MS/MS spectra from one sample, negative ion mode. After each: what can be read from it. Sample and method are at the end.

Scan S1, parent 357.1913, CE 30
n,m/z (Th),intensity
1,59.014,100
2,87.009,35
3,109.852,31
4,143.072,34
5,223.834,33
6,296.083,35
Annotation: The ion is C18H29O7-. Confidence 0.98. Elutes at 1641 s.

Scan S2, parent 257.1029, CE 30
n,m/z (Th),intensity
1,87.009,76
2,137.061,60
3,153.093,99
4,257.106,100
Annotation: Peaks explained: 153.093 C9H13O2-, 137.061 C8H9O2-, 87.009 C3H3O3-. The ion is C12H17O6-. Confidence 0.98. Elutes at 1642 s.

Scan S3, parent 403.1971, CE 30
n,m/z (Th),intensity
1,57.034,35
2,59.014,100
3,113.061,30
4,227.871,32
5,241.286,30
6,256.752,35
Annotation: The ion is C19H31O9-. Confidence 0.93. Elutes at 1641 s.

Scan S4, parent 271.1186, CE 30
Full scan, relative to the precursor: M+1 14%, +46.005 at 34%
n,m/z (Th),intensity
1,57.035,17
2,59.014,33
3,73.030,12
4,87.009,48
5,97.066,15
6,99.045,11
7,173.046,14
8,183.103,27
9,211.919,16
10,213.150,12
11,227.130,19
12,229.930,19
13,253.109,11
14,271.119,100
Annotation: The ion is C13H19O6-. Confidence 0.98. Elutes at 1642 s.

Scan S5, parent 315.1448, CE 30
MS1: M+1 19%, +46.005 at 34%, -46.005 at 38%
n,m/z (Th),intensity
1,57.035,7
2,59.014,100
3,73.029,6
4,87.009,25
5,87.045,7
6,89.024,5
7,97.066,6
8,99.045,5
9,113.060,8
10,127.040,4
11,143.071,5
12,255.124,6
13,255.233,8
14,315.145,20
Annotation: Fragment formulas: 113.060 C6H9O2-, 87.009 C3H3O3-, 59.014 C2H3O2-. Best ion formula, uncertain: C15H23O7-. Confidence 0.69. Elutes at 1642 s.

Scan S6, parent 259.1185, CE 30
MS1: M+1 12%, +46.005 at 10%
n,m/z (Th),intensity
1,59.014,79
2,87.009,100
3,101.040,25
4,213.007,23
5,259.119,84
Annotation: Main product ions: 87.009 C3H3O3-, 59.014 C2H3O2-. The ion is C12H19O6-. Confidence 0.97. Elutes at 1640 s.
Candidates for C12H20O6 [M-H]-, with the chance of each: 0.13 CC(=O)OCCCC(O)CC1CC(O)CC(=O)O1; 0.11 8-[(2S,4S)-2,4-dihydroxy-3-oxooxolan-2-yl]octanoic acid, O=C(O)CCCCCCCC1(O)OCC(O)C1=O; 0.04 2-heptyl-1,3-dioxolane-4,5-dicarboxylic acid, CCCCCCCC1OC(C(=O)O)C(C(=O)O)O1; 0.72 something else

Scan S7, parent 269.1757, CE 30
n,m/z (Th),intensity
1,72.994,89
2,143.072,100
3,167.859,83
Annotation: The ion is C15H25O4-. Confidence 0.97. Elutes at 1640 s.

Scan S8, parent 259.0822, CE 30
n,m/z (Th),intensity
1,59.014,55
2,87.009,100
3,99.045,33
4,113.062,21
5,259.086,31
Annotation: The ion is C11H15O7-. Confidence 0.99. Elutes at 1642 s.

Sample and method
Organism: Caenorhabditis elegans
MS platform: Thermo Orbitrap ID-X Tribrid
Medium: NGM plates with OP50, 51 mM NaCl
Method: negative mode lipidomics, C18
Material: whole worms (day 1 adults)
Genotype: osm-8(dr170) mutant
Time: day 1 adult
Sample: sample source: C.Elegans tissue
Project: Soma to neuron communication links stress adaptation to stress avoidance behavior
